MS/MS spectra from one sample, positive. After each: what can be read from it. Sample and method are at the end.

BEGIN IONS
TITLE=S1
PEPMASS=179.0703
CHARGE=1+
56.9656 43
73.0287 173 C3H5O2+ (C7H6O lost)
91.0543 134 C7H7+ (C3H4O3 lost)
95.0492 31
105.0704 36
119.0493 587 C8H7O+ (C2H4O2 lost)
133.0657 53 C9H9O+ (CH2O2 lost)
137.0600 93 C8H9O2+ (C2H2O lost)
147.0441 999 C9H7O2+ (CH4O lost)
148.0482 36
151.0393 35
151.0757 63 C9H11O2+ (CO lost)
155.9750 66
166.0498 140
174.9857 54
179.0704 225 C10H11O3+ (precursor)
END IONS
Composition C10H11O3+; not identified further. Likely class: Cinnamic acids and derivatives. Estimated probability 1.00. Elutes at 1.0 min.

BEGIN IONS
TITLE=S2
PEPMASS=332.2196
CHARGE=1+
69.0702 30
72.0811 599 C4H10N+
84.0446 49 C4H6NO+
86.0965 999 C5H12N+
102.0548 87 C4H8NO2+
104.0706 97 C4H10NO2+
116.0708 52 C5H10NO2+
143.1183 119 C7H15N2O+ (C8H15NO4 lost)
144.0658 95 C6H10NO3+ (C9H20N2O2 lost)
162.0765 152 C6H12NO4+ (C9H18N2O lost)
169.0984 34
183.1131 99 C9H15N2O2+ (C6H15NO3 lost)
185.1651 459 C10H21N2O+ (C5H9NO4 lost)
186.1240 42 C8H16N3O2+ (C7H14O3 lost)
187.1082 127 C8H15N2O3+ (C7H15NO2 lost)
189.0906 40 C12H13O2+ (C3H17N3O3 lost)
199.1803 168 C11H23N2O+ (C4H7NO4 lost)
201.1233 132 C9H17N2O3+ (C6H13NO2 lost)
213.1596 193 C11H21N2O2+ (C4H9NO3 lost)
215.1044 35
227.1764 43 C12H23N2O2+ (C3H7NO3 lost)
229.1200 37
297.0992 36
END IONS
Likely formula C15H29N3O5 ([M+H]+, ion C15H30N3O5+). Estimated probability 0.94. Elutes at 0.8 min.
Ranked candidates for C15H29N3O5 [M+H]+: Leu-Val-Thr, CC(C)CC(N)C(=O)NC(C(=O)NC(C(=O)O)C(C)O)C(C)C, p=0.08; Ile-Val-Thr, CCC(C)C(N)C(=O)NC(C(=O)NC(C(=O)O)C(C)O)C(C)C, p=0.03; none of these, p=0.89

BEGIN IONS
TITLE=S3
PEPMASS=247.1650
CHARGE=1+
69.0702 34
74.0603 61 C3H8NO+ (C8H15NO3 lost)
86.0966 999 C5H12N+ (C6H11NO4 lost)
116.0707 146 C5H10NO2+ (C6H13NO2 lost)
134.0812 548 C5H12NO3+ (C6H11NO lost)
144.0656 58 C6H10NO3+ (C5H13NO lost)
229.1548 51 C11H21N2O3+ (H2O lost)
247.1654 37 C11H23N2O4+ (precursor)
END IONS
Likely formula C11H22N2O4 ([M+H]+, ion C11H23N2O4+). Likely class: Carboxylic acids and derivatives. Estimated probability 1.00. Elutes at 1.0 min.
Ranked candidates for C11H22N2O4 [M+H]+: CCC(C)C(N)C(=O)NC(C(=O)OC)C(C)O (in silico), p=0.10; none of these, p=0.90

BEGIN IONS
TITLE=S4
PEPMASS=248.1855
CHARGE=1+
56.9654 58
74.0605 150
84.9600 120
85.0650 414 C5H9O+ (C7H17NO3 lost)
86.0966 999
87.1000 130
95.0862 38
107.0857 104 C8H11+ (C4H15NO4 lost)
109.0649 124 C7H9O+ (C5H17NO3 lost)
116.0706 184
121.1016 121
124.0874 110
125.0973 32
134.0812 763
135.0846 50
136.0733 46
137.0599 152
139.1123 46 C9H15O+ (C3H11NO3 lost)
144.0660 110
149.0967 119 C10H13O+ (C2H13NO3 lost)
167.1068 642 C10H15O2+ (C2H11NO2 lost)
185.1176 208 C10H17O3+ (C2H9NO lost)
192.9114 139
195.1025 34
213.0761 52
221.0320 31
224.9283 164
237.9092 34
END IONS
Composition C12H26NO4+; not identified further. Estimated probability 0.95. Elutes at 1.1 min.

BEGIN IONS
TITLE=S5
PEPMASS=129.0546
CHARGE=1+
55.0184 84 C3H3O+ (C3H6O2 lost)
55.0547 50 C4H7+ (C2H2O3 lost)
59.0496 999 C3H7O+ (C3H2O2 lost)
69.0338 58 C4H5O+ (C2H4O2 lost)
69.0702 35
71.0495 329 C4H7O+ (C2H2O2 lost)
83.0493 55 C5H7O+ (CH2O2 lost)
83.0856 59
88.9526 76
95.0855 35
97.0077 218
101.0598 953 C5H9O2+ (CO lost)
102.0631 34
120.0236 50
129.0545 35 C6H9O3+ (precursor)
END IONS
Composition C6H9O3+; not identified further. Estimated probability 1.00. Elutes at 1.3 min.

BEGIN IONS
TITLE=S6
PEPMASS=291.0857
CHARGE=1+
95.0494 35 C6H7O+ (C9H8O5 lost)
123.0441 569 C7H7O2+ (C8H8O4 lost)
139.0390 999 C7H7O3+ (C8H8O3 lost)
147.0441 199 C9H7O2+ (C6H8O4 lost)
151.0392 39 C8H7O3+ (C7H8O3 lost)
161.0601 58 C10H9O2+ (C5H6O4 lost)
165.0549 173 C9H9O3+ (C6H6O3 lost)
207.0650 102 C11H11O4+ (C4H4O2 lost)
291.0847 85 C15H15O6+ (precursor)
END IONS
epicatechin, C15H14O6, [M+H]+, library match (level 2). SMILES Oc1cc(O)c2c(c1)OC(c1ccc(O)c(O)c1)C(O)C2 The spectrum does not separate it from 3`,4,4`,5,7-Pentahydroxyflavan (Oc1cc(O)c2c(c1)OC(c1ccc(O)c(O)c1)CC2O). Compound class: Phenylpropanoids and polyketides > Flavonoids. Elutes at 1.2 min.

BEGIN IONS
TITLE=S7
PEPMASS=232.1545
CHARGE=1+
55.0548 51 C4H7+ (C7H15NO4 lost)
72.0811 999 C4H10N+ (C7H12O4 lost)
73.0844 94
74.0603 42 C3H8NO+ (C8H14O3 lost)
85.0285 98 C4H5O2+ (C7H17NO2 lost)
86.0965 712 C5H12N+ (C6H10O4 lost)
87.0998 69
132.1020 136 C6H14NO2+ (C5H8O2 lost)
185.1652 38
232.1546 36 C11H22NO4+ (precursor)
END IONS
Composition C11H22NO4+; not identified further. Estimated probability 1.00. Elutes at 0.8 min.

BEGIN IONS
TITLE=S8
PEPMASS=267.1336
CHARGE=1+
56.0501 95 C3H6N+
73.0288 130 C3H5O2+ (C10H14N2O2 lost)
74.0603 999 C3H8NO+ (C10H11NO3 lost)
84.9598 33
89.0597 152 C4H9O2+ (C9H10N2O2 lost)
119.0493 42
120.0809 372 C8H10N+ (C5H9NO4 lost)
133.0862 44
136.0758 857 C8H10NO+ (C5H9NO3 lost)
137.0598 31 C8H9O2+ (C5H10N2O2 lost)
137.0793 46
161.0592 30
165.0552 32
166.0865 472 C9H12NO2+ (C4H7NO2 lost)
175.0748 37
221.0446 82
221.1284 90 C12H17N2O2+ (CH2O2 lost)
231.0657 46
249.0750 34
END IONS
C13H18N2O4, [M+H]+: H-Thr-Phe-OH or an isomer (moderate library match). CC(O)C(N)C(=O)NC(Cc1ccccc1)C(=O)O. (Organic acids and derivatives / Carboxylic acids and derivatives). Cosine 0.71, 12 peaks. Elutes at 0.9 min.

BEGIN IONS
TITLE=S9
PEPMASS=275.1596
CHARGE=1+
69.0702 44 C5H9+
84.0445 74 C4H6NO+ (C8H17NO4 lost)
86.0965 999 C5H12N+ (C7H11NO5 lost)
102.0550 52 C4H8NO2+ (C8H15NO3 lost)
139.9823 46
144.0656 312 C6H10NO3+ (C6H13NO2 lost)
162.0761 750 C6H12NO4+ (C6H11NO lost)
275.1599 87 C12H23N2O5+ (precursor)
END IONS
Likely formula C12H22N2O5 ([M+H]+, ion C12H23N2O5+). Likely class: Carboxylic acids and derivatives. Estimated probability 1.00. Elutes at 1.2 min.
Ranked candidates for C12H22N2O5 [M+H]+: COC(=O)C(CCC(=O)O)NC(=O)C(N)CC(C)C (in silico), p=0.11; none of these, p=0.89

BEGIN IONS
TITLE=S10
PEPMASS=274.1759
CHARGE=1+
72.0811 791 C4H10N+
84.0446 94 C4H6NO+ (C8H18N2O3 lost)
84.9598 47
86.0966 600 C5H12N+ (C7H12N2O4 lost)
104.0706 145 C4H10NO2+ (C8H14N2O2 lost)
116.0707 128 C5H10NO2+ (C7H14N2O2 lost)
129.1018 180 C6H13N2O+ (C6H11NO3 lost)
143.1181 999 C7H15N2O+ (C5H9NO3 lost)
144.0657 554 C6H10NO3+ (C6H14N2O lost)
149.0601 53 C9H9O2+ (C3H15N3O2 lost)
157.1332 41 C8H17N2O+ (C4H7NO3 lost)
158.9288 39
161.0922 791 C6H13N2O3+ (C6H11NO lost)
162.0768 52 C6H12NO4+ (C6H12N2 lost)
171.1131 289 C8H15N2O2+ (C4H9NO2 lost)
176.9389 37
193.0866 36
203.1390 37
204.9329 46
210.9507 33
214.9174 37
221.0804 50
232.9279 213
250.9391 123
257.1489 30
274.1766 82 C12H24N3O4+ (precursor)
END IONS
Likely formula C12H23N3O4 ([M+H]+, ion C12H24N3O4+). Estimated probability 0.95. Elutes at 0.8 min.

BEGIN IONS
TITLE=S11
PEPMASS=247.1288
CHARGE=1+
69.0702 63 C5H9+ (C5H10N2O5 lost)
72.0810 114 C4H10N+ (C6H9NO5 lost)
74.0603 50 C3H8NO+ (C7H11NO4 lost)
86.0965 999 C5H12N+ (C5H7NO5 lost)
88.0394 148 C3H6NO2+ (C7H13NO3 lost)
116.0706 103 C5H10NO2+ (C5H9NO3 lost)
132.1020 278 C6H14NO2+ (C4H5NO3 lost)
134.0812 392 C5H12NO3+ (C5H7NO2 lost)
137.0600 41 C8H9O2+ (C2H10N2O3 lost)
141.1026 79 C7H13N2O+ (C3H6O4 lost)
152.0706 70 C8H10NO2+ (C2H9NO3 lost)
166.0863 85 C9H12NO2+ (CH7NO3 lost)
167.1066 36
187.1079 160 C8H15N2O3+ (C2H4O2 lost)
201.1235 149 C9H17N2O3+ (CH2O2 lost)
212.0920 101 C10H14NO4+ (H2O + NH3 lost)
224.9272 65
229.1187 35
229.1550 35
247.1293 42 C10H19N2O5+ (precursor)
END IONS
Likely formula C10H18N2O5 ([M+H]+, ion C10H19N2O5+). Likely class: Carboxylic acids and derivatives. Estimated probability 1.00. Elutes at 0.7 min.
Ranked candidates for C10H18N2O5 [M+H]+: Asp-Ile, CCC(C)C(NC(=O)C(N)CC(=O)O)C(=O)O, p=0.30; aspartylleucine, CC(C)CC(NC(=O)C(N)CC(=O)O)C(=O)O, p=0.04; none of these, p=0.66

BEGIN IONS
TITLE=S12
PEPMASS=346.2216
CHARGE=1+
62.0606 75 C2H8NO+
72.0812 51 C4H10N+
81.0702 57 C6H9+
86.0966 180 C5H12N+
102.0914 999 C5H12NO+
123.1169 165
137.0596 72 C8H9O2+
145.0503 55 C6H9O4+
199.1808 54
346.2228 492 C17H32NO6+ (precursor)
END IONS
Likely formula C17H31NO6 ([M+H]+, ion C17H32NO6+). Estimated probability 0.96. Elutes at 1.2 min.
Ranked candidates for C17H31NO6 [M+H]+: CC1(C)CC(OC(=O)CCC(=O)OCCO)CC(C)(C)N1CCO (in silico), p=0.16; CC1(C)CC(OCCOC(=O)CCC(=O)O)CC(C)(C)N1CCO (in silico), p=0.05; none of these, p=0.79

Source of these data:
Source given for the study: environmental samples
Mass spectrometer: Q Exactive
Preparation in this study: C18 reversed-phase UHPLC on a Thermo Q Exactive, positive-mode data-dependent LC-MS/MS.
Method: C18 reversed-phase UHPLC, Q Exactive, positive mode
Study: EMP 500 Metabolomics
Tags: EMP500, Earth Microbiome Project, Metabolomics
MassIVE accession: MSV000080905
